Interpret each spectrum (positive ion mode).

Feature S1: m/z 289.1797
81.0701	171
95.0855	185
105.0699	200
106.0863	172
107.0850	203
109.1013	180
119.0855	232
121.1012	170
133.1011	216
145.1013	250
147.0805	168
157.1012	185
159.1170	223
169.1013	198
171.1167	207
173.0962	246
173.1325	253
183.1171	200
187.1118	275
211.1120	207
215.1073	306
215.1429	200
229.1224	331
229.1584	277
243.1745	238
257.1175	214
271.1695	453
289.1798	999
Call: Ion formula C18H25O3+; adduct and structure open. Elutes at 5.7 min.
Peaks:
289.1798 precursor
271.1695 C18H23O2+
243.1745 C17H23O+
229.1584 C16H21O+
229.1224 C15H17O2+
215.1429 C15H19O+
215.1073 C14H15O2+
211.1120 C15H15O+
187.1118 C13H15O+
183.1171 C14H15+
173.1325 C13H17+
173.0962 C12H13O+
171.1167 C13H15+
169.1013 C13H13+
159.1170 C12H15+
157.1012 C12H13+
147.0805 C10H11O+
145.1013 C11H13+
133.1011 C10H13+
121.1012 C9H13+
119.0855 C9H11+
109.1013 C8H13+
107.0850 C8H11+
105.0699 C8H9+
95.0855 C7H11+
81.0701 C6H9+

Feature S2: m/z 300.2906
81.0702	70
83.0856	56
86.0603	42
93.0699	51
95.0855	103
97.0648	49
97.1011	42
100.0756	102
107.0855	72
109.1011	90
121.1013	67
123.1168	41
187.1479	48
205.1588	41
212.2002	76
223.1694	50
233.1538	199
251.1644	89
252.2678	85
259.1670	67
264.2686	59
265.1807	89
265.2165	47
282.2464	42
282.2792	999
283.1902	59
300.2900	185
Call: Ion formula C18H38NO2+; adduct and structure open. Elutes at 5.7 min.
Peaks:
300.2900 precursor
282.2792 C18H36NO+
264.2686 C18H34N+
252.2678 C17H34N+
212.2002 C13H26NO+
123.1168 C9H15+
121.1013 C9H13+
109.1011 C8H13+
107.0855 C8H11+
100.0756 C5H10NO+
97.1011 C7H13+
97.0648 C6H9O+
95.0855 C7H11+
93.0699 C7H9+
86.0603 C4H8NO+
83.0856 C6H11+
81.0702 C6H9+

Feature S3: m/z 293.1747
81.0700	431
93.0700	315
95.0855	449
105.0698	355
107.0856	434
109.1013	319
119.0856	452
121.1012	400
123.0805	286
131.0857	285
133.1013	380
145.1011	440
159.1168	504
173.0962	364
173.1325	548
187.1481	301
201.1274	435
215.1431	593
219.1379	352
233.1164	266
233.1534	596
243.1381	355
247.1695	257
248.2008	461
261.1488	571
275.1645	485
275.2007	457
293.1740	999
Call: Ion formula C17H25O4+; adduct and structure open. Elutes at 5.7 min.
Peaks:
293.1740 precursor
275.1645 C17H23O3+
261.1488 C16H21O3+
247.1695 C16H23O2+
243.1381 C16H19O2+
233.1534 C15H21O2+
233.1164 C14H17O3+
219.1379 C14H19O2+
215.1431 C15H19O+
201.1274 C14H17O+
187.1481 C14H19+
173.1325 C13H17+
173.0962 C12H13O+
159.1168 C12H15+
145.1011 C11H13+
133.1013 C10H13+
131.0857 C10H11+
123.0805 C8H11O+
121.1012 C9H13+
119.0856 C9H11+
109.1013 C8H13+
107.0856 C8H11+
105.0698 C8H9+
95.0855 C7H11+
93.0700 C7H9+
81.0700 C6H9+

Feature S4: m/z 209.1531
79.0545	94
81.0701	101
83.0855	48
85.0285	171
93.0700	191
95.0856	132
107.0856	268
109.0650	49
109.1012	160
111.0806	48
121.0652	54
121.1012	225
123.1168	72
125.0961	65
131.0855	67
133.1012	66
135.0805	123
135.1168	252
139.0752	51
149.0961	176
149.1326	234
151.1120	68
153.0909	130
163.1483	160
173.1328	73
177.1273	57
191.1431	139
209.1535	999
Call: Ion formula C13H21O2+; adduct and structure open. Elutes at 5.7 min.
Peaks:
209.1535 precursor
191.1431 C13H19O+
177.1273 C12H17O+
173.1328 C13H17+
163.1483 C12H19+
153.0909 C9H13O2+
151.1120 C10H15O+
149.1326 C11H17+
149.0961 C10H13O+
139.0752 C8H11O2+
135.1168 C10H15+
135.0805 C9H11O+
133.1012 C10H13+
131.0855 C10H11+
125.0961 C8H13O+
123.1168 C9H15+
121.1012 C9H13+
121.0652 C8H9O+
111.0806 C7H11O+
109.1012 C8H13+
109.0650 C7H9O+
107.0856 C8H11+
95.0856 C7H11+
93.0700 C7H9+
85.0285 C4H5O2+
83.0855 C6H11+
81.0701 C6H9+
79.0545 C6H7+

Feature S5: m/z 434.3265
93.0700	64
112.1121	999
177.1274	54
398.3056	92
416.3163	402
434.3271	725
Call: Ion formula C26H44NO4+; adduct and structure open. Class: Steroids and steroid derivatives. Elutes at 5.7 min.
Peaks:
434.3271 precursor
416.3163 C26H42NO3+
398.3056 C26H40NO2+
177.1274 C12H17O+
112.1121 C7H14N+
93.0700 C7H9+

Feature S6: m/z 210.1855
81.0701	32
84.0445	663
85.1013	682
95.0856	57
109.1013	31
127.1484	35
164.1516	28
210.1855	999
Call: Likely formula C13H23NO ([M+H]+, ion C13H24NO+). Elutes at 5.7 min.
Peaks:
210.1855 precursor
127.1484 C9H19+
109.1013 C8H13+
95.0856 C7H11+
85.1013 C6H13+
84.0445 C4H6NO+
81.0701 C6H9+

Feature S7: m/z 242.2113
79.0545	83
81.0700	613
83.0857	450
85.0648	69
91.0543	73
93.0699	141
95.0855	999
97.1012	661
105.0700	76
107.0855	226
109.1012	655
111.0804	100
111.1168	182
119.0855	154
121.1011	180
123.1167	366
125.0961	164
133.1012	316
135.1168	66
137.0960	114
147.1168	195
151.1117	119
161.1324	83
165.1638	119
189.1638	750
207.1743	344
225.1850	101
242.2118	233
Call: Ion formula C14H28NO2+; adduct and structure open. Elutes at 5.7 min.
Peaks:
242.2118 precursor
225.1850 C14H25O2+
207.1743 C14H23O+
189.1638 C14H21+
165.1638 C12H21+
161.1324 C12H17+
147.1168 C11H15+
133.1012 C10H13+
125.0961 C8H13O+
123.1167 C9H15+
121.1011 C9H13+
119.0855 C9H11+
111.1168 C8H15+
111.0804 C7H11O+
109.1012 C8H13+
107.0855 C8H11+
105.0700 C8H9+
97.1012 C7H13+
95.0855 C7H11+
93.0699 C7H9+
91.0543 C7H7+
85.0648 C5H9O+
83.0857 C6H11+
81.0700 C6H9+
79.0545 C6H7+

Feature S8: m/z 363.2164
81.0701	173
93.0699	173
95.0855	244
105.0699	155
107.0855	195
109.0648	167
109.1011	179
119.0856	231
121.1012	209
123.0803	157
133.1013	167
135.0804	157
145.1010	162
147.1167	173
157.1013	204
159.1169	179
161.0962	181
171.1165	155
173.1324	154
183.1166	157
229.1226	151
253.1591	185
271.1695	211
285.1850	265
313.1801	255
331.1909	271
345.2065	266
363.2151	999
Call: Likely formula C21H30O5 ([M+H]+, ion C21H31O5+). Elutes at 5.7 min.
Peaks:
363.2151 precursor
345.2065 C21H29O4+
331.1909 C20H27O4+
313.1801 C20H25O3+
285.1850 C19H25O2+
271.1695 C18H23O2+
253.1591 C18H21O+
229.1226 C15H17O2+
183.1166 C14H15+
173.1324 C13H17+
171.1165 C13H15+
161.0962 C11H13O+
159.1169 C12H15+
157.1013 C12H13+
147.1167 C11H15+
145.1010 C11H13+
135.0804 C9H11O+
133.1013 C10H13+
123.0803 C8H11O+
121.1012 C9H13+
119.0856 C9H11+
109.1011 C8H13+
109.0648 C7H9O+
107.0855 C8H11+
105.0699 C8H9+
95.0855 C7H11+
93.0699 C7H9+
81.0701 C6H9+

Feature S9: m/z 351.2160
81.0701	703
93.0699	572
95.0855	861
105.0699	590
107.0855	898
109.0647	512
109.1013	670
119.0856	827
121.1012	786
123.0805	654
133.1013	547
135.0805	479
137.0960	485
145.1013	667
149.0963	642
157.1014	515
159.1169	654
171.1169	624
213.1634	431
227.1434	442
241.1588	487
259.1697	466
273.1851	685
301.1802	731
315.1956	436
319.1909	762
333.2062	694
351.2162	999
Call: Ion formula C20H31O5+; adduct and structure open. Elutes at 5.7 min.
Peaks:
351.2162 precursor
333.2062 C20H29O4+
319.1909 C19H27O4+
315.1956 C20H27O3+
301.1802 C19H25O3+
273.1851 C18H25O2+
259.1697 C17H23O2+
241.1588 C17H21O+
213.1634 C16H21+
171.1169 C13H15+
159.1169 C12H15+
157.1014 C12H13+
149.0963 C10H13O+
145.1013 C11H13+
137.0960 C9H13O+
135.0805 C9H11O+
133.1013 C10H13+
123.0805 C8H11O+
121.1012 C9H13+
119.0856 C9H11+
109.1013 C8H13+
109.0647 C7H9O+
107.0855 C8H11+
105.0699 C8H9+
95.0855 C7H11+
93.0699 C7H9+
81.0701 C6H9+

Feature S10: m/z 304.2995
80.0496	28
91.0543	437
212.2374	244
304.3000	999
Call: [M]+ of C21H38N: Benzododecinium, CCCCCCCCCCCC[N+](C)(C)Cc1ccccc1, or an isomer much like it. Class: Benzene and substituted derivatives. Elutes at 5.7 min.
Ranked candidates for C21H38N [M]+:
Benzododecinium, CCCCCCCCCCCC[N+](C)(C)Cc1ccccc1: 97%
other: 3%
Peaks:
304.3000 precursor
212.2374 C14H30N+
91.0543 C7H7+
80.0496 C5H6N+

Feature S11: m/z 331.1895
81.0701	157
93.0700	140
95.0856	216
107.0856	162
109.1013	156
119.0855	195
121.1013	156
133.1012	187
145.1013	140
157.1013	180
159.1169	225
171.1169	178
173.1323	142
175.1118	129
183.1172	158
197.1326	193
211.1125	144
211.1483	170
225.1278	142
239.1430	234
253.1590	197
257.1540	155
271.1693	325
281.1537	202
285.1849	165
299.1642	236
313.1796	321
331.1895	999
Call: Ion formula C20H27O4+; adduct and structure open. Elutes at 5.8 min.
Peaks:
331.1895 precursor
313.1796 C20H25O3+
299.1642 C19H23O3+
285.1849 C19H25O2+
281.1537 C19H21O2+
271.1693 C18H23O2+
257.1540 C17H21O2+
253.1590 C18H21O+
239.1430 C17H19O+
225.1278 C16H17O+
211.1483 C16H19+
211.1125 C15H15O+
197.1326 C15H17+
183.1172 C14H15+
175.1118 C12H15O+
173.1323 C13H17+
171.1169 C13H15+
159.1169 C12H15+
157.1013 C12H13+
145.1013 C11H13+
133.1012 C10H13+
121.1013 C9H13+
119.0855 C9H11+
109.1013 C8H13+
107.0856 C8H11+
95.0856 C7H11+
93.0700 C7H9+
81.0701 C6H9+

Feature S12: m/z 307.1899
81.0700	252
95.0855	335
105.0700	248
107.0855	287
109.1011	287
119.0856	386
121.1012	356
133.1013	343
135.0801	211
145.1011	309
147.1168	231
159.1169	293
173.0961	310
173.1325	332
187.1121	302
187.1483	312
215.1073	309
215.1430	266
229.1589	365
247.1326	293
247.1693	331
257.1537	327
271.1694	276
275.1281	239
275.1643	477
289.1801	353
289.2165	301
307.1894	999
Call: Ion formula C18H27O4+; adduct and structure open. Elutes at 5.8 min.
Peaks:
307.1894 precursor
289.1801 C18H25O3+
275.1643 C17H23O3+
271.1694 C18H23O2+
257.1537 C17H21O2+
247.1693 C16H23O2+
247.1326 C15H19O3+
229.1589 C16H21O+
215.1430 C15H19O+
187.1483 C14H19+
187.1121 C13H15O+
173.1325 C13H17+
173.0961 C12H13O+
159.1169 C12H15+
147.1168 C11H15+
145.1011 C11H13+
135.0801 C9H11O+
133.1013 C10H13+
121.1012 C9H13+
119.0856 C9H11+
109.1011 C8H13+
107.0855 C8H11+
105.0700 C8H9+
95.0855 C7H11+
81.0700 C6H9+

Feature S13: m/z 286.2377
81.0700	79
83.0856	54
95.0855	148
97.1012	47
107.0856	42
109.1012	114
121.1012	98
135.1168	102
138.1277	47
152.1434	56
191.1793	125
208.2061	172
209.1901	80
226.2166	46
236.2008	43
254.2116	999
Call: Likely formula C16H31NO3 ([M+H]+, ion C16H32NO3+). Elutes at 5.8 min.
Peaks:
254.2116 C15H28NO2+
236.2008 C15H26NO+
226.2166 C14H28NO+
209.1901 C14H25O+
208.2061 C14H26N+
191.1793 C14H23+
152.1434 C10H18N+
138.1277 C9H16N+
135.1168 C10H15+
121.1012 C9H13+
109.1012 C8H13+
107.0856 C8H11+
97.1012 C7H13+
95.0855 C7H11+
83.0856 C6H11+
81.0700 C6H9+

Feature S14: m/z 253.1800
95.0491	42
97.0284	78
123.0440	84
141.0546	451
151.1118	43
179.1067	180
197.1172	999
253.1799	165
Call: Likely formula C15H24O3 ([M+H]+, ion C15H25O3+). Elutes at 5.8 min.
Peaks:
253.1799 precursor
197.1172 C11H17O3+
179.1067 C11H15O2+
151.1118 C10H15O+
141.0546 C7H9O3+
123.0440 C7H7O2+
97.0284 C5H5O2+
95.0491 C6H7O+

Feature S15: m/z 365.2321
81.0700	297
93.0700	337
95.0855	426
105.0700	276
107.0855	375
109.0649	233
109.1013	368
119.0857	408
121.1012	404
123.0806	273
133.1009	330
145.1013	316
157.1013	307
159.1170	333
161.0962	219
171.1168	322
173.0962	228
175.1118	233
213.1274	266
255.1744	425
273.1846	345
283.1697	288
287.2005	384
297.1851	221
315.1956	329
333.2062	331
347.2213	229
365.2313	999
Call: Ion formula C21H33O5+; adduct and structure open. Elutes at 5.8 min.
Peaks:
365.2313 precursor
347.2213 C21H31O4+
333.2062 C20H29O4+
315.1956 C20H27O3+
297.1851 C20H25O2+
287.2005 C19H27O2+
283.1697 C19H23O2+
273.1846 C18H25O2+
255.1744 C18H23O+
175.1118 C12H15O+
173.0962 C12H13O+
171.1168 C13H15+
161.0962 C11H13O+
159.1170 C12H15+
157.1013 C12H13+
145.1013 C11H13+
133.1009 C10H13+
123.0806 C8H11O+
121.1012 C9H13+
119.0857 C9H11+
109.1013 C8H13+
109.0649 C7H9O+
107.0855 C8H11+
105.0700 C8H9+
95.0855 C7H11+
93.0700 C7H9+
81.0700 C6H9+

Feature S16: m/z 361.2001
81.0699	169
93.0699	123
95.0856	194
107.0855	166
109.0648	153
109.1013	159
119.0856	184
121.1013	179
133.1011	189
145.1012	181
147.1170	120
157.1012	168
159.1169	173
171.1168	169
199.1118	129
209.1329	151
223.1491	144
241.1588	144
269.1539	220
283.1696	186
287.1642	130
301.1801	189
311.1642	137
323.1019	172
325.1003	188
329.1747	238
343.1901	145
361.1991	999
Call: Ion formula C21H29O5+; adduct and structure open. Elutes at 5.8 min.
Peaks:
361.1991 precursor
343.1901 C21H27O4+
329.1747 C20H25O4+
311.1642 C20H23O3+
301.1801 C19H25O3+
287.1642 C18H23O3+
283.1696 C19H23O2+
269.1539 C18H21O2+
241.1588 C17H21O+
223.1491 C17H19+
209.1329 C16H17+
199.1118 C14H15O+
171.1168 C13H15+
159.1169 C12H15+
157.1012 C12H13+
147.1170 C11H15+
145.1012 C11H13+
133.1011 C10H13+
121.1013 C9H13+
119.0856 C9H11+
109.1013 C8H13+
109.0648 C7H9O+
107.0855 C8H11+
95.0856 C7H11+
93.0699 C7H9+
81.0699 C6H9+

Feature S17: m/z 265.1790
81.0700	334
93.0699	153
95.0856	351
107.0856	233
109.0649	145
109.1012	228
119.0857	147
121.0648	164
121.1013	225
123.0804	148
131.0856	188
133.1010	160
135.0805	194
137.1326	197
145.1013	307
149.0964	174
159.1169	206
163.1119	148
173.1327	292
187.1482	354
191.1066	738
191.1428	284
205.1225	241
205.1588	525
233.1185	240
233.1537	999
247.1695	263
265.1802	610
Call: Likely formula C16H24O3 ([M+H]+, ion C16H25O3+). Elutes at 5.8 min.
Peaks:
265.1802 precursor
247.1695 C16H23O2+
233.1537 C15H21O2+
205.1588 C14H21O+
205.1225 C13H17O2+
191.1428 C13H19O+
191.1066 C12H15O2+
187.1482 C14H19+
173.1327 C13H17+
163.1119 C11H15O+
159.1169 C12H15+
149.0964 C10H13O+
145.1013 C11H13+
137.1326 C10H17+
135.0805 C9H11O+
133.1010 C10H13+
131.0856 C10H11+
123.0804 C8H11O+
121.1013 C9H13+
121.0648 C8H9O+
119.0857 C9H11+
109.1012 C8H13+
109.0649 C7H9O+
107.0856 C8H11+
95.0856 C7H11+
93.0699 C7H9+
81.0700 C6H9+

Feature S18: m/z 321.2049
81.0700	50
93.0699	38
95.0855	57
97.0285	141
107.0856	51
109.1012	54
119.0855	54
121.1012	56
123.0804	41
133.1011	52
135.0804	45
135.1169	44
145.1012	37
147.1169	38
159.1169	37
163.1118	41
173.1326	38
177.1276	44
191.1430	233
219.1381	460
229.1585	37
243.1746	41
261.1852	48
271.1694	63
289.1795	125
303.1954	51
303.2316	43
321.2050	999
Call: Ion formula C19H29O4+; adduct and structure open. Elutes at 5.9 min.
Peaks:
321.2050 precursor
303.1954 C19H27O3+
289.1795 C18H25O3+
271.1694 C18H23O2+
261.1852 C17H25O2+
243.1746 C17H23O+
229.1585 C16H21O+
219.1381 C14H19O2+
191.1430 C13H19O+
177.1276 C12H17O+
173.1326 C13H17+
163.1118 C11H15O+
159.1169 C12H15+
147.1169 C11H15+
145.1012 C11H13+
135.1169 C10H15+
135.0804 C9H11O+
133.1011 C10H13+
123.0804 C8H11O+
121.1012 C9H13+
119.0855 C9H11+
109.1012 C8H13+
107.0856 C8H11+
97.0285 C5H5O2+
95.0855 C7H11+
93.0699 C7H9+
81.0700 C6H9+

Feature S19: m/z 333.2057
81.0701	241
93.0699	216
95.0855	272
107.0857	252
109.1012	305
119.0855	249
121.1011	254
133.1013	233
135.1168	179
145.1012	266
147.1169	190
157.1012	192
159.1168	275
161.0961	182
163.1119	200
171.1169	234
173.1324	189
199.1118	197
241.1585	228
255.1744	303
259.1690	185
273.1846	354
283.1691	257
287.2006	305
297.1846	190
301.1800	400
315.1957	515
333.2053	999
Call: Ion formula C20H29O4+; adduct and structure open. Elutes at 5.9 min.
Peaks:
333.2053 precursor
315.1957 C20H27O3+
301.1800 C19H25O3+
297.1846 C20H25O2+
287.2006 C19H27O2+
283.1691 C19H23O2+
273.1846 C18H25O2+
259.1690 C17H23O2+
255.1744 C18H23O+
241.1585 C17H21O+
199.1118 C14H15O+
173.1324 C13H17+
171.1169 C13H15+
163.1119 C11H15O+
161.0961 C11H13O+
159.1168 C12H15+
157.1012 C12H13+
147.1169 C11H15+
145.1012 C11H13+
135.1168 C10H15+
133.1013 C10H13+
121.1011 C9H13+
119.0855 C9H11+
109.1012 C8H13+
107.0857 C8H11+
95.0855 C7H11+
93.0699 C7H9+
81.0701 C6H9+

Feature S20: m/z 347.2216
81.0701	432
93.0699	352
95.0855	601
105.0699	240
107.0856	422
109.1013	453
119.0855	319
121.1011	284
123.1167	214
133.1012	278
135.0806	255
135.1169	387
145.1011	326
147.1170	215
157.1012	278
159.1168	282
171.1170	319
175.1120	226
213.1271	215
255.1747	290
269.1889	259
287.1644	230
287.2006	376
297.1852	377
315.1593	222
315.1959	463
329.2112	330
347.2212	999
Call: Ion formula C21H31O4+; adduct and structure open. Elutes at 5.9 min.
Peaks:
347.2212 precursor
329.2112 C21H29O3+
315.1959 C20H27O3+
297.1852 C20H25O2+
287.2006 C19H27O2+
287.1644 C18H23O3+
269.1889 C19H25O+
255.1747 C18H23O+
213.1271 C15H17O+
175.1120 C12H15O+
171.1170 C13H15+
159.1168 C12H15+
157.1012 C12H13+
147.1170 C11H15+
145.1011 C11H13+
135.1169 C10H15+
135.0806 C9H11O+
133.1012 C10H13+
123.1167 C9H15+
121.1011 C9H13+
119.0855 C9H11+
109.1013 C8H13+
107.0856 C8H11+
105.0699 C8H9+
95.0855 C7H11+
93.0699 C7H9+
81.0701 C6H9+

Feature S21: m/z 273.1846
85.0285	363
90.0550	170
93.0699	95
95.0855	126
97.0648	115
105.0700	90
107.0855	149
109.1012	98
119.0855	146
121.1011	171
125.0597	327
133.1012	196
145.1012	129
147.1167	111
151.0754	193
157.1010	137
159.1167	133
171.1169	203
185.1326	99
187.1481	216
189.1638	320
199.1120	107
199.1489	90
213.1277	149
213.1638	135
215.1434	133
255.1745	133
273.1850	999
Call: Ion formula C18H25O2+; adduct and structure open. Co-elutes with S19, which gives this ion as a fragment: possibly formed in the source. Elutes at 5.9 min.
Peaks:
273.1850 precursor
255.1745 C18H23O+
215.1434 C15H19O+
213.1638 C16H21+
213.1277 C15H17O+
199.1489 C15H19+
199.1120 C14H15O+
189.1638 C14H21+
187.1481 C14H19+
185.1326 C14H17+
171.1169 C13H15+
159.1167 C12H15+
157.1010 C12H13+
151.0754 C9H11O2+
147.1167 C11H15+
145.1012 C11H13+
133.1012 C10H13+
125.0597 C7H9O2+
121.1011 C9H13+
119.0855 C9H11+
109.1012 C8H13+
107.0855 C8H11+
105.0700 C8H9+
97.0648 C6H9O+
95.0855 C7H11+
93.0699 C7H9+
85.0285 C4H5O2+

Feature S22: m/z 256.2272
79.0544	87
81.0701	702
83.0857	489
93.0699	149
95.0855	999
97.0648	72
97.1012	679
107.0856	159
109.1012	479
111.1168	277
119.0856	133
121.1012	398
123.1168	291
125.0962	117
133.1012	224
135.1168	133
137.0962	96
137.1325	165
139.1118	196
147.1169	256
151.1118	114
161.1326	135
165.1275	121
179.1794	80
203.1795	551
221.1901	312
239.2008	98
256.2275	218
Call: Ion formula C15H30NO2+; adduct and structure open. Elutes at 5.9 min.
Peaks:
256.2275 precursor
239.2008 C15H27O2+
221.1901 C15H25O+
203.1795 C15H23+
179.1794 C13H23+
161.1326 C12H17+
139.1118 C9H15O+
137.1325 C10H17+
137.0962 C9H13O+
135.1168 C10H15+
133.1012 C10H13+
125.0962 C8H13O+
123.1168 C9H15+
121.1012 C9H13+
119.0856 C9H11+
111.1168 C8H15+
109.1012 C8H13+
107.0856 C8H11+
97.1012 C7H13+
97.0648 C6H9O+
95.0855 C7H11+
93.0699 C7H9+
83.0857 C6H11+
81.0701 C6H9+
79.0544 C6H7+

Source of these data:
Source given for the study: environmental samples
Instrument: Q Exactive
Extract: solid phase extraction (PPL), methanol
Material: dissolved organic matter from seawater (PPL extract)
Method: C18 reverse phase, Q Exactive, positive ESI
Title: Lab ETNP 2017 and 2018
Repository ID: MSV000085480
